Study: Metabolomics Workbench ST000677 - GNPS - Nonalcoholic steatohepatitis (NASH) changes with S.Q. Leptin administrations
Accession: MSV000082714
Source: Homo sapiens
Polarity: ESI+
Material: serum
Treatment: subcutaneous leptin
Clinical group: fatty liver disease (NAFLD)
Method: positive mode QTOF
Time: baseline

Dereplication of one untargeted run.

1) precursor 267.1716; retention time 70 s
tall (above 50% of base peak): 98.9848 [H4O4P+ (loss of C12H24)], 267.1731 [precursor]
medium (15-50%): 155.0459 [C4H12O4P+ (loss of C8H16)], 211.1102 [C8H20O4P+ (piece *OP(=O)(OCCCC)OCCCC)]
short (below 15%): 80.9732 [H2O3P+ (loss of C12H26O)], 164.9498, 164.9582
Best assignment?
Tributyl phosphate, CCCCOP(=O)(OCCCC)OCCCC; C12H27O4P, [M+H]+. No standard was run. Likely class: Organic phosphoric acids and derivatives.
Ranked candidates for C12H27O4P [M+H]+: Tributyl phosphate, CCCCOP(=O)(OCCCC)OCCCC, p=91% | none of these, p=9%

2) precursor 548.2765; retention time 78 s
tall (above 50% of base peak): 548.2729 [precursor]
medium (15-50%): 184.0721, 505.2338 [C25H39NaO7P+ (loss of C2H5N)]
short (below 15%): 385.2834, 407.2628, 425.2709 [C23H40NO4P+•], 445.2152 [C25H34O5P+ (loss of C2H10NNaO2)], 475.1299, 487.2223 [C25H37NaO6P+ (loss of C2H7NO)], 531.1882
Identity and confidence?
Composition C27H44NNaO7P+; not identified further. Likely class: Glycerophospholipids.

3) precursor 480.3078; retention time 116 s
tall (above 50% of base peak): 339.2898 [C21H39O3+ (loss of C2H8NO4P)]
medium (15-50%): 462.2978 [C23H45NO6P+ (loss of H2O)]
short (below 15%): 104.1068 [C5H14NO+], 124.9998 [C2H6O4P+], 181.0248 [C5H10O5P+], 184.0730 [C5H15NO4P+], 240.1009, 308.2950 [C20H38NO+ (loss of C3H9O6P)], 419.2548 [C21H40O6P+ (loss of C2H7NO)]
What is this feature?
Composition C23H47NO7P+; not identified further. Likely class: Glycerophospholipids.

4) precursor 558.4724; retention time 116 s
tall (above 50% of base peak): 281.2472 [C18H33O2+], 317.2684 [C18H37O4+], 523.4370 [C32H59O5+ (loss of H2O + NH3)]
medium (15-50%): 263.2374 [C18H31O+], 299.2583 [C18H35O3+], 505.4257 [C32H57O4+ (loss of 2 H2O + NH3)], 541.4479 [C32H61O6+ (loss of NH3)], 558.4720 [precursor]
short (below 15%): 189.1648, 207.1735 [C14H23O+], 225.1840 [C14H25O2+], 245.2260 [C18H29+], 261.2040, 487.4151 [C32H55O3+ (loss of H9NO3)]
Identity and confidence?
Tentative composition C32H64NO6+.

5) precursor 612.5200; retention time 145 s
tall (above 50% of base peak): 559.4691 [C36H63O4+ (loss of 2 H2O + NH3)], 577.4820 [C36H65O5+ (loss of H2O + NH3)], 595.4916 [C36H67O6+ (loss of NH3)]
medium (15-50%): 435.3466, 612.5200 [precursor]
short (below 15%): 279.2305 [C18H31O2+], 375.3599 [C26H47O+], 391.3563 [C26H47O2+], 405.3727 [C27H49O2+], 525.3736, 541.4611 [C36H61O3+ (loss of H9NO3)]
Best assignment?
Likely formula C36H66O6 ([M+NH4]+, ion C36H70NO6+).

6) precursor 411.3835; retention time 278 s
tall (above 50% of base peak): 411.3852 [precursor]
medium (15-50%): 109.1009 [C8H13+], 393.3707 [C26H49O2+ (loss of H2O)]
short (below 15%): 67.0563, 81.0706 [C6H9+], 88.1148, 127.1111 [C8H15O+], 267.2729
Identity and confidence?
Composition C26H51O3+; not identified further. Likely class: Fatty Acyls.

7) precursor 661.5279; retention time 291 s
tall (above 50% of base peak): 661.5289 [precursor]
medium (15-50%): 184.0729 [C5H15NO4P+]
Identity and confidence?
Likely formula C36H73N2O6P ([M+H]+, ion C36H74N2O6P+). Likely class: Sphingolipids.

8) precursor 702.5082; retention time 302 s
tall (above 50% of base peak): 702.5074 [precursor]
medium (15-50%): 184.0721 [C5H15NO4P+]
short (below 15%): 125.0006 [C2H6O4P+], 223.0701, 281.0546, 297.0829, 315.1005, 341.0188, 355.0722, 371.1036, 429.0928, 445.1177, 643.2975, 644.3059, 667.1605
Identity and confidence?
Level 3: PC 30:2 | C38H72NO8P | [M+H]+.

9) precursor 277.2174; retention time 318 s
tall (above 50% of base peak): 235.1690 [C15H23O2+ (loss of C3H6)]
medium (15-50%): 179.1061 [C11H15O2+ (loss of C7H14)], 277.2155 [precursor]
Which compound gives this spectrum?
Likely formula C18H28O2 ([M+H]+, ion C18H29O2+).

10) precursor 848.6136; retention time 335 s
tall (above 50% of base peak): 506.4918 [C33H64NO2+], 830.6001 [C45H84NO12+ (loss of H2O)]
medium (15-50%): 250.2518 [C17H32N+], 488.4790, 524.5071
short (below 15%): 184.0746 [C12H10NO+], 264.2738, 575.5232 [C34H71O6+], 686.5631, 788.5215, 788.5496 [C42H78NO12+ (loss of C3H8O)], 789.5057, 804.5207
Identity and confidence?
Likely formula C45H85NO13 ([M+H]+, ion C45H86NO13+). Likely class: Sphingolipids.

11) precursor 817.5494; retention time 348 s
tall (above 50% of base peak): 817.5461 [precursor]
medium (15-50%): 219.1735 [C15H23O+]
short (below 15%): 179.1068 [C11H15O2+], 184.0735, 235.1700 [C15H23O2+], 632.3350 [C36H46N3O7+ (loss of C12H27N)], 688.4020, 730.5420 [C47H72NO5+ (loss of CHN3O2)], 744.4589 [C44H62N3O7+ (loss of C4H11N)], 758.5650, 759.5689, 800.5250 [C48H70N3O7+ (loss of NH3)]
What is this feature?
Composition C48H73N4O7+; not identified further. Likely class: Benzene and substituted derivatives.
Ranked candidates for C48H69N3O7 [M+NH4]+: CC(C)(C)c1cc(Cn2c(=O)n(Cc3cc(C(C)(C)C)c(O)c(C(C)(C)C)c3)c(=O)n(Cc3cc(C(C)(C)C)c(O)c(C(C)(C)CO)c3)c2=O)cc(C(C)(C)C)c1O (in silico), p=8% | CC(C)(C)c1cc(Cn2c(=O)n(Cc3cc(C(C)(C)C)c(O)c(C(C)(C)C)c3)c(=O)n(Cc3cc(C(C)(C)C)c(O)c(C(C)(C)C)c3O)c2=O)cc(C(C)(C)C)c1O (in silico), p=6% | none of these, p=86%

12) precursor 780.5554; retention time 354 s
tall (above 50% of base peak): 780.5550 [precursor]
medium (15-50%): 184.0730 [C5H15NO4P+]
short (below 15%): 124.9998 [C2H6O4P+], 184.9613, 496.3416 [C24H51NO7P+], 778.0707
Best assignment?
Level 3: PC 36:5 | C44H78NO8P | [M+H]+.

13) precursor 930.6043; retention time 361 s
tall (above 50% of base peak): 653.5515 [C43H73O4+]
medium (15-50%): 913.5811 [C49H86O13P+ (loss of NH3)], 930.6054 [precursor]
Best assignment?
phosphatidylinositol; PI 40:5; C49H85O13P; [M+NH4]+.

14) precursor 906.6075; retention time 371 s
tall (above 50% of base peak): 629.5500 [C41H73O4+]
medium (15-50%): 806.5696, 889.5816 [C47H86O13P+ (loss of NH3)]
Best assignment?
Composition C47H89NO13P+; not identified further. Likely class: Glycerophospholipids.

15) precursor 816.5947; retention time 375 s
tall (above 50% of base peak): 816.5855 [precursor]
medium (15-50%): 184.0723 [C5H15NO4P+], 758.5693
short (below 15%): 633.4808, 645.4883, 757.4924, 782.5798, 783.5676, 804.5540, 805.5485, 806.5720, 807.5804, 808.5809, 809.5812
Best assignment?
[M+H]+ of PC O-40:8, C48H82NO7P (rule-based lipid annotation). Sum composition; the individual chains are not resolved.

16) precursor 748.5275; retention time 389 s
tall (above 50% of base peak): 359.2586 [C23H35O3+], 390.2773
medium (15-50%): 184.0723 [C5H15NO4P+], 607.5095 [C41H67O3+ (loss of C2H8NO4P)]
short (below 15%): 185.0754, 186.0769, 361.2736 [C23H37O3+], 388.2633 [C27H34NO+], 482.2669 [C25H41NO6P+], 730.5148 [C43H73NO6P+ (loss of H2O)]
Annotation?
Composition C43H75NO7P+; not identified further. Likely class: Glycerophospholipids.

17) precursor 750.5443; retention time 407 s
tall (above 50% of base peak): 750.5447 [precursor]
medium (15-50%): 361.2745 [C23H37O3+], 387.2905 [C25H39O3+], 609.5248 [C41H69O3+ (loss of C2H8NO4P)]
short (below 15%): 364.2624, 390.2785, 484.2849, 510.3003 [C27H45NO6P+], 732.5336 [C43H75NO6P+ (loss of H2O)]
Best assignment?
Likely formula C43H76NO7P ([M+H]+, ion C43H77NO7P+). Likely class: Glycerophospholipids.

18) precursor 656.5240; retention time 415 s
tall (above 50% of base peak): 337.2736 [C21H37O3+], 656.5259 [precursor]
medium (15-50%): 359.2570 [C23H35O3+], 621.4901 [C41H65O4+ (loss of H2O + NH3)], 639.4987 [C41H67O5+ (loss of NH3)]
short (below 15%): 201.1629 [C15H21+], 267.2098 [C20H27+], 285.2215 [C20H29O+], 309.0464, 335.2589 [C21H35O3+], 591.3698
What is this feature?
Level 3: DG 18:2_20:5 | C41H66O5 | [M+NH4]+.

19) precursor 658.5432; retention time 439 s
tall (above 50% of base peak): 339.2897 [C21H39O3+], 658.5409 [precursor]
medium (15-50%): 623.5041 [C41H67O4+ (loss of H2O + NH3)], 641.5109 [C41H69O5+ (loss of NH3)]
short (below 15%): 201.1618, 267.2100 [C20H27+], 285.2197 [C20H29O+], 337.2731 [C21H37O3+], 359.2574 [C23H35O3+]
What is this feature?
[M+NH4]+ of DG 18:1_20:5, C41H68O5 (rule-based lipid annotation).

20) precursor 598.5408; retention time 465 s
tall (above 50% of base peak): 563.5046 [C36H67O4+ (loss of H2O + NH3)]
medium (15-50%): 299.2584 [C18H35O3+], 313.2692, 325.2731 [C20H37O3+], 339.2895 [C21H39O3+]
short (below 15%): 581.5131 [C36H69O5+ (loss of NH3)]
What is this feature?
DG 33:1, C36H68O5, [M+NH4]+; diacylglycerol by its class-specific fragments.

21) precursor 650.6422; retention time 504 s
tall (above 50% of base peak): 632.6334 [C42H82NO2+ (loss of H2O)], 650.6401 [precursor]
medium (15-50%): 264.2672 [C18H34N+]
short (below 15%): 282.2744, 614.6230 [C42H80NO+ (loss of 2 H2O)]
What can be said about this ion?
Likely formula C42H83NO3 ([M+H]+, ion C42H84NO3+). Likely class: Sphingolipids.

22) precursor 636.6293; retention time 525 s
tall (above 50% of base peak): 618.6195 [C41H80NO2+ (loss of H2O)]
medium (15-50%): 264.2685 [C18H34N+], 636.6310 [precursor]
short (below 15%): 250.2524 [C17H32N+], 282.2793 [C18H36NO+], 600.6093 [C41H78NO+ (loss of 2 H2O)]
Annotation?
[M+H]+ of Cer 41:1;O2, C41H81NO3 (rule-based lipid annotation). Sum composition; the individual chains are not resolved.

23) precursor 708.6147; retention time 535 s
tall (above 50% of base peak): 59.0626, 409.3306 [C25H45O4+], 411.3452 [C25H47O4+], 435.3459 [C27H47O4+], 575.5014 [C37H67O4+ (loss of C6H15NO2)]
medium (15-50%): 603.5342 [C39H71O4+ (loss of C4H11NO2)], 632.6354
short (below 15%): 263.2393, 264.2704, 437.3613 [C27H49O4+], 463.3816, 547.4688 [C35H63O4+ (loss of C8H19NO2)], 650.6400, 691.5927, 706.4388
Annotation?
Composition C43H82NO6+; not identified further. Likely class: Glycerolipids.

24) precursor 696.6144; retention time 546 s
tall (above 50% of base peak): 696.6115 [precursor]
short (below 15%): 369.3540, 397.3285 [C24H45O4+], 409.3308 [C25H45O4+], 411.3514, 423.3461 [C26H47O4+], 437.3629 [C27H49O4+], 439.3799 [C27H51O4+], 479.4115 [C30H55O4+], 495.4445, 537.4918, 563.4968, 577.5255, 581.5412, 591.5361 [C38H71O4+ (loss of C4H11NO2)], 661.6130, 678.6711, 679.5832 [C42H79O6+ (loss of NH3)]
Which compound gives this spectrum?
Lipid: TG 39:1 (C42H78O6, [M+NH4]+).

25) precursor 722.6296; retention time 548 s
tall (above 50% of base peak): 722.6226 [precursor]
medium (15-50%): 59.0622, 521.4563 [C33H61O4+]
short (below 15%): 369.3492 [C27H45+], 423.3461 [C26H47O4+], 425.3600 [C26H49O4+], 437.3664, 449.3646 [C28H49O4+], 451.3787 [C28H51O4+], 465.3975, 477.3965, 561.4896 [C36H65O4+ (loss of C8H19NO2)], 575.5184 [C41H67O+ (loss of C3H17NO5)], 589.5179 [C38H69O4+ (loss of C6H15NO2)], 603.5282, 646.6531, 687.6488, 705.4977
What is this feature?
Lipid: TG 41:2 (C44H80O6, [M+NH4]+).

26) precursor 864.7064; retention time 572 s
tall (above 50% of base peak): 591.4984 [C37H67O5+]
medium (15-50%): 519.4379 [C33H59O4+], 545.4565 [C35H61O4+], 551.5021 [C35H67O4+], 565.4830 [C35H65O5+], 577.5182 [C37H69O4+], 847.7333
short (below 15%): 543.4415 [C35H59O4+], 549.4839 [C35H65O4+], 567.4412 [C37H59O4+], 569.4562 [C37H61O4+], 599.5052, 621.4906 [C41H65O4+], 647.5046 [C43H67O4+]
What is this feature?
Lipid: TG 52:8 (C55H90O6, [M+NH4]+).

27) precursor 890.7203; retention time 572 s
tall (above 50% of base peak): 591.4984 [C37H67O5+], 617.5137 [C39H69O5+]
medium (15-50%): 575.5004 [C37H67O4+], 577.5176 [C37H69O4+], 593.5137 [C37H69O5+], 603.5364, 873.7462
short (below 15%): 571.4716 [C37H63O4+], 593.4619, 595.4700 [C39H63O4+], 597.4866 [C39H65O4+], 619.5272 [C39H71O5+]
Best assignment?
Composition C57H96NO6+; not identified further. Likely class: Glycerolipids.

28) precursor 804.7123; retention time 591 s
tall (above 50% of base peak): 804.7081 [precursor]
medium (15-50%): 603.5334 [C39H71O4+]
short (below 15%): 505.4232 [C32H57O4+], 507.4386 [C32H59O4+], 509.4551 [C32H61O4+], 522.5234 [C34H68NO2+], 531.4391 [C34H59O4+], 533.4558 [C34H61O4+], 540.5346 [C34H70NO3+], 545.4583 [C35H61O4+], 547.4710 [C35H63O4+], 549.4879 [C35H65O4+], 559.4697 [C36H63O4+], 561.4849 [C36H65O4+], 573.4841 [C37H65O4+], 575.4996 [C37H67O4+], 786.7645, 787.6756 [C50H91O6+ (loss of NH3)]
Identity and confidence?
[M+NH4]+ of TG 47:3, C50H90O6 (rule-based lipid annotation).

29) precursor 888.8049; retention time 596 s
tall (above 50% of base peak): 577.5183 [C37H69O4+], 603.5333 [C39H71O4+]
medium (15-50%): 88.1127, 575.5020 [C37H67O4+], 601.5167 [C39H69O4+], 871.7388
short (below 15%): 589.4813 [C37H65O5+], 615.4959
Identity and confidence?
Composition C56H106NO6+; not identified further.
